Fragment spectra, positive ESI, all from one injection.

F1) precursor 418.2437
83.0493, 4 <C5H7O+>;
91.0541, 1;
97.0650, 1;
101.0597, 19 <C5H9O2+>;
111.0441, 37 <C6H7O2+>;
123.1166, 1;
129.0546, 54 <C6H9O3+>;
147.0652, 40 <C6H11O4+>;
147.8275, 1;
153.0911, 1;
183.1015, 28 <C10H15O3+>;
201.1121, 100 <C10H17O4+>;
228.1483, 1;
255.1587, 6 <C14H23O4+>;
294.3574, 1;
311.1504, 3;
329.1586, 12;
347.1692, 2;
355.1894, 2;
377.1937, 1;
383.2055, 2;
401.2174, 30 <C20H33O8+>
-> Formula C20H32O8, ion [M+NH4]+. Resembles (AA-BD)2 cylic (C1CCOC(=O)CCCCC(=O)OCCCCOC(=O)CCCCC(=O)OC1) but not peak for peak; possibly an isomer. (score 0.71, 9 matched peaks). Retention 9.6 min.

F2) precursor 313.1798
83.0493, 22 <C5H7O+>;
87.0079, 5 <C3H3O3+>;
93.0701, 5 <C7H9+>;
95.0857, 8 <C7H11+>;
97.0649, 5 <C6H9O+>;
97.1014, 6 <C7H13+>;
101.0598, 6 <C5H9O2+>;
107.0855, 5 <C8H11+>;
119.0858, 5 <C9H11+>;
156.0932, 5;
157.1013, 6 <C12H13+>;
171.1169, 69 <C13H15+>;
173.0959, 10 <C12H13O+>;
183.1168, 12 <C14H15+>;
199.1114, 11 <C14H15O+>;
207.1176, 7 <C16H15+>;
209.1322, 17 <C16H17+>;
211.1123, 7 <C15H15O+>;
223.1481, 11 <C17H19+>;
225.1274, 8 <C16H17O+>;
225.1640, 6 <C17H21+>;
234.1405, 47 <C18H18+•>;
239.1799, 5 <C18H23+>;
249.1639, 100 <C19H21+>;
251.1797, 6 <C19H23+>;
267.1745, 21 <C19H23O+>;
295.1698, 18 <C20H23O2+>;
313.1798, 56 <C20H25O3+ (precursor)>
-> Composition C20H25O3+; not identified further. Retention 9.6 min.

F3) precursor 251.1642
81.0699, 3 <C6H9+>;
91.0542, 2 <C7H7+>;
95.0857, 3 <C7H11+>;
105.0701, 2 <C8H9+>;
107.0853, 4 <C8H11+>;
109.1011, 4 <C8H13+>;
119.0856, 5 <C9H11+>;
121.1012, 3 <C9H13+>;
131.0855, 10 <C10H11+>;
133.1013, 4 <C10H13+>;
135.0805, 3 <C9H11O+>;
135.1165, 2 <C10H15+>;
145.1011, 16 <C11H13+>;
147.1168, 3 <C11H15+>;
149.0236, 2;
149.0965, 2 <C10H13O+>;
158.1089, 2;
159.1166, 3 <C12H15+>;
163.1117, 2;
167.0705, 2;
173.1325, 60 <C13H17+>;
177.0911, 3 <C11H13O2+>;
187.1477, 2 <C14H19+>;
191.1432, 11 <C13H19O+>;
205.1590, 2;
219.1381, 100 <C14H19O2+>;
233.1537, 5 <C15H21O2+>;
251.1655, 9 <C15H23O3+ (precursor)>
-> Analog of Methyl jasmonate (CCC=CCC1C(=O)CCC1CC(=O)OC); mass difference +26.0157, +C2H2. Formula C15H22O3, [M+H]+. Most simply C2H2 more (two carbons and a double bond), position undetermined. The link is tentative. Retention 9.6 min.

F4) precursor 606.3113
83.0494, 8 <C5H7O+>;
101.0596, 8 <C5H9O2+>;
111.0441, 33 <C6H7O2+>;
129.0548, 17 <C6H9O3+>;
141.0947, 3;
147.0655, 5 <C6H11O4+>;
155.0702, 96 <C8H11O3+>;
173.0809, 100 <C8H13O4+>;
183.1021, 6 <C10H15O3+>;
201.1127, 8 <C10H17O4+>;
207.1384, 4;
217.1076, 42 <C10H17O5+>;
227.1278, 10 <C12H19O4+>;
245.1372, 4;
332.7755, 3;
345.1549, 13 <C16H25O8+>;
389.1809, 25 <C18H29O9+>;
448.9361, 4;
589.2875, 79 <C28H45O13+>
-> Ion C28H48NO13+, likely [M+NH4]+ of C28H44O13; structure open. Retention 9.7 min.

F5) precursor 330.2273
81.0700, 4 <C6H9+>;
83.0854, 5 <C6H11+>;
84.0445, 44 <C4H6NO+>;
85.0650, 3;
85.1013, 2 <C6H13+>;
87.0440, 2;
95.0804, 2;
95.0853, 11 <C7H11+>;
102.0549, 29 <C4H8NO2+>;
109.1012, 9 <C8H13+>;
113.0838, 2;
121.1012, 3;
121.9416, 2;
123.1170, 2 <C9H15+>;
130.0499, 93 <C5H8NO3+>;
143.1077, 2;
148.0604, 100 <C5H10NO4+>;
151.1479, 2;
171.0147, 2;
183.1740, 6 <C12H23O+>;
221.1329, 7;
263.1417, 4;
269.2669, 14;
295.1694, 6;
312.1632, 4;
318.2427, 2
-> [M+H]+, C17H31NO5, CCCCCCCCCCCC(=O)NC(CCC(=O)O)C(=O)O, glutamate dodecanoic acid [level 2] Branching and double-bond position are not determined by this spectrum. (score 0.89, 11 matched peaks). Retention 9.7 min.

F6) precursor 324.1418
75.9067, 2;
81.0700, 18 <C6H9+>;
83.0853, 3;
95.0855, 3;
107.0857, 2;
115.0392, 11 <C5H7O3+>;
121.1011, 3;
123.1168, 56 <C9H15+>;
127.0602, 2;
133.0500, 3;
155.0315, 100 <C5H8NaO4+>;
277.1411, 77;
279.1187, 5;
324.1429, 36 <C14H23NNaO6+ (precursor)>
-> Ion C14H23NNaO6+, likely [M+Na]+ of C14H23NO6; structure open. Likely class: Fatty Acyls. Retention 9.8 min.

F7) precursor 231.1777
77.0057, 9 <C2H5OS+>;
81.0702, 6 <C6H9+>;
83.0856, 14 <C6H11+>;
85.1013, 2 <C6H13+>;
87.0264, 5 <C4H7S+>;
91.0213, 2 <C3H7OS+>;
95.0855, 6 <C7H11+>;
97.1011, 12 <C7H13+>;
101.0419, 3 <C5H9S+>;
101.0596, 5;
107.0854, 2 <C8H11+>;
109.1010, 3 <C8H13+>;
111.1170, 6 <C8H15+>;
115.0574, 3 <C6H11S+>;
119.0526, 2 <C5H11OS+>;
123.1167, 2 <C9H15+>;
125.1323, 2 <C9H17+>;
129.0729, 3 <C7H13S+>;
133.0680, 2 <C6H13OS+>;
145.1015, 2;
147.0829, 2 <C7H15OS+>;
157.1016, 2;
171.1172, 2;
185.1321, 3;
213.0920, 2;
213.1279, 2;
213.1677, 2 <C13H25S+>;
231.1778, 100 <C13H27OS+ (precursor)>
-> Ion C13H27OS+, likely [M+H]+ of C13H26OS; structure open. Retention 10.0 min.

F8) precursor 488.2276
81.0701, 3;
95.0855, 10 <C7H11+>;
107.0855, 6 <C8H11+>;
109.1013, 7 <C8H13+>;
119.0859, 3;
121.1013, 7 <C9H13+>;
123.1169, 5 <C9H15+>;
133.1015, 4;
135.1169, 9 <C10H15+>;
149.1326, 6 <C11H17+>;
164.0342, 7 <C8H6NO3+>;
189.1635, 8 <C14H21+>;
191.1794, 100 <C14H23+>;
204.0302, 2;
206.0448, 10 <C10H8NO4+>;
218.0444, 3;
234.0397, 43 <C11H8NO5+>;
236.0559, 14 <C11H10NO5+>;
252.0136, 4;
252.0508, 17 <C11H10NO6+>;
266.0286, 11 <C11H8NO7+>;
366.2083, 3;
394.2040, 9;
426.2270, 37 <C25H32NO5+>;
447.2344, 5;
453.2668, 3;
470.2152, 4;
488.2263, 2 <C26H34NO8+ (precursor)>
-> Composition C26H34NO8+; not identified further. Retention 10.0 min.

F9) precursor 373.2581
81.0701, 11 <C6H9+>;
83.0493, 28 <C5H7O+>;
83.0857, 10 <C6H11+>;
85.1013, 4;
95.0856, 15 <C7H11+>;
97.0650, 6 <C6H9O+>;
97.1011, 8 <C7H13+>;
101.0597, 100 <C5H9O2+>;
107.0857, 8 <C8H11+>;
109.1010, 12 <C8H13+>;
111.0441, 93 <C6H7O2+>;
111.0804, 6 <C7H11O+>;
111.1171, 5 <C8H15+>;
121.1013, 16 <C9H13+>;
125.0962, 4 <C8H13O+>;
129.0546, 97 <C6H9O3+>;
135.1167, 19 <C10H15+>;
139.1113, 6 <C9H15O+>;
147.0652, 60 <C6H11O4+>;
149.1325, 6 <C11H17+>;
153.1265, 5 <C10H17O+>;
183.1143, 4;
191.1796, 46 <C14H23+>;
209.1901, 50 <C14H25O+>;
227.2006, 43 <C14H27O2+>;
313.1781, 4;
337.2369, 6 <C20H33O4+>;
355.2474, 4 <C20H35O5+>
-> Ion C20H37O6+, likely [M+H]+ of C20H36O6; structure open. Retention 10.1 min.

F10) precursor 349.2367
91.0543, 12 <C7H7+>;
95.0856, 13 <C7H11+>;
119.0855, 11 <C9H11+>;
131.0856, 17 <C10H11+>;
143.0858, 15 <C11H11+>;
145.1011, 15 <C11H13+>;
155.0855, 16 <C12H11+>;
157.1010, 17 <C12H13+>;
183.1167, 12 <C14H15+>;
187.0752, 13 <C12H11O2+>;
187.1480, 13 <C14H19+>;
197.1325, 25;
203.1059, 14 <C13H15O2+>;
211.1480, 30;
215.1434, 12;
225.1277, 15;
229.1230, 16;
239.1435, 22;
243.1386, 30;
257.1538, 21;
261.1486, 23;
267.2107, 17 <C20H27+>;
275.1638, 30;
285.2211, 51 <C20H29O+>;
295.2058, 20 <C21H27O+>;
313.2165, 67 <C21H29O2+>;
331.2265, 69 <C21H31O3+>;
349.2353, 100 <C21H33O4+ (precursor)>
-> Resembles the [M+H-H2O]+ spectrum of kamebakaurinin (C=C1C(=O)C23C(O)CC4C(C)(C)CCCC4(CO)C2C(O)CC1C3O, m/z 333.2060); the precursor differs by +CH4. That gives C21H33O4+. The scaffold is a hypothesis. Retention 10.2 min.

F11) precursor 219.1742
81.0701, 6 <C6H9+>;
82.9451, 13;
83.0856, 5 <C6H11+>;
90.9771, 4;
93.0700, 8 <C7H9+>;
95.0855, 20 <C7H11+>;
97.1014, 4 <C7H13+>;
105.0698, 2 <C8H9+>;
107.0857, 12 <C8H11+>;
109.1012, 45 <C8H13+>;
119.0856, 2 <C9H11+>;
121.1012, 33 <C9H13+>;
123.1165, 3 <C9H15+>;
131.0852, 3 <C10H11+>;
135.0802, 3 <C9H11O+>;
135.1168, 24 <C10H15+>;
145.1010, 4 <C11H13+>;
149.1325, 9 <C11H17+>;
159.1169, 3 <C12H15+>;
160.0756, 5;
163.1118, 3 <C11H15O+>;
167.7895, 2;
173.0952, 2;
173.1330, 3 <C13H17+>;
191.1794, 31 <C14H23+>;
201.1290, 2;
203.1429, 2 <C14H19O+>;
219.1745, 100 <C15H23O+ (precursor)>
-> Composition C15H23O+; not identified further. Retention 10.2 min.

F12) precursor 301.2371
81.0700, 62 <C6H9+>;
83.0856, 35 <C6H11+>;
85.1011, 14 <C6H13+>;
93.0697, 20 <C7H9+>;
95.0855, 67 <C7H11+>;
97.0649, 19 <C6H9O+>;
97.1011, 24 <C7H13+>;
107.0855, 26 <C8H11+>;
109.1012, 35 <C8H13+>;
111.0803, 16 <C7H11O+>;
121.1011, 40 <C9H13+>;
123.1167, 29 <C9H15+>;
125.0957, 17 <C8H13O+>;
133.1012, 12 <C10H13+>;
135.1168, 39 <C10H15+>;
137.1324, 10 <C10H17+>;
139.1119, 18 <C9H15O+>;
147.1167, 10 <C11H15+>;
149.1327, 34 <C11H17+>;
153.1273, 18 <C10H17O+>;
163.1480, 23 <C12H19+>;
167.1431, 10 <C11H19O+>;
181.1589, 9 <C12H21O+>;
219.2109, 39 <C16H27+>;
237.2215, 31 <C16H29O+>;
247.2065, 10 <C17H27O+>;
265.2157, 19 <C17H29O2+>;
301.2379, 100 <C17H33O4+ (precursor)>
-> Ion C17H33O4+, likely [M+H]+ of C17H32O4; structure open. Likely class: Fatty Acyls. Retention 10.2 min.
Candidates for C17H32O4 [M+H]+, with the chance of each: Heptadecanedioic acid, O=C(O)CCCCCCCCCCCCCCCC(=O)O (0.46); other (0.54)

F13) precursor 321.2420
81.0700, 12 <C6H9+>;
93.0699, 13 <C7H9+>;
95.0855, 17 <C7H11+>;
105.0698, 10 <C8H9+>;
107.0855, 44 <C8H11+>;
109.1012, 55 <C8H13+>;
119.0852, 12 <C9H11+>;
121.1013, 21 <C9H13+>;
123.1168, 37 <C9H15+>;
131.0856, 7 <C10H11+>;
135.1169, 16 <C10H15+>;
145.1012, 10 <C11H13+>;
147.1165, 17 <C11H15+>;
149.1326, 100 <C11H17+>;
159.1168, 9 <C12H15+>;
161.1325, 8 <C12H17+>;
173.1325, 8 <C13H17+>;
187.1480, 9 <C14H19+>;
201.1634, 14 <C15H21+>;
227.1791, 6 <C17H23+>;
245.1898, 10 <C17H25O+>;
247.1701, 7 <C16H23O2+>;
257.2266, 24 <C19H29+>;
267.2103, 8 <C20H27+>;
275.2365, 14 <C19H31O+>;
285.2215, 35 <C20H29O+>;
303.2315, 82 <C20H31O2+>;
321.2411, 28 <C20H33O3+ (precursor)>
-> Composition C20H33O3+; not identified further. Retention 10.3 min.

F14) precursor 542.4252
85.1014, 19 <C6H13+>;
87.0441, 8 <C4H7O2+>;
89.0597, 100 <C4H9O2+>;
93.1059, 4;
97.1013, 6 <C7H13+>;
108.0595, 5;
117.0912, 5 <C6H13O2+>;
131.0699, 4;
133.0860, 63 <C6H13O3+>;
133.8614, 3;
164.0266, 3;
177.1118, 11 <C8H17O4+>;
224.2643, 3;
243.2302, 9;
258.0113, 4;
364.3065, 4;
371.2283, 5 <C16H35O9+>;
433.1563, 4;
467.8345, 3;
524.2316, 4;
525.4036, 8
-> Ion C27H60NO9+, likely [M+NH4]+ of C27H56O9; structure open. Retention 10.6 min.
Candidates for C27H56O9 [M+NH4]+, with the chance of each: CCCCCCCCCCCOCCOCCOCCOCCOCCOCCOCCOCCO (0.18); CCCCCCCCCC(C)OCCOCCOCCOCCOCCOCCOCCOCCO (in silico) (0.10); CCCCCCCCC(CC)OCCOCCOCCOCCOCCOCCOCCOCCO (in silico) (0.04); other (0.68)

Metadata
Source given for the study: environmental samples
MS platform: Q Exactive
Study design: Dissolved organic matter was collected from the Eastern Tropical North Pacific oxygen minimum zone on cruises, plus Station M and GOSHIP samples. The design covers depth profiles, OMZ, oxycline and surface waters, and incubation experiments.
This injection: material: dissolved organic matter from seawater (PPL extract); method: C18 reverse phase, Q Exactive, positive ESI; setting: oxycline; extract: solid phase extraction (PPL), methanol
Data set: Lab ETNP 2017 and 2018
Repository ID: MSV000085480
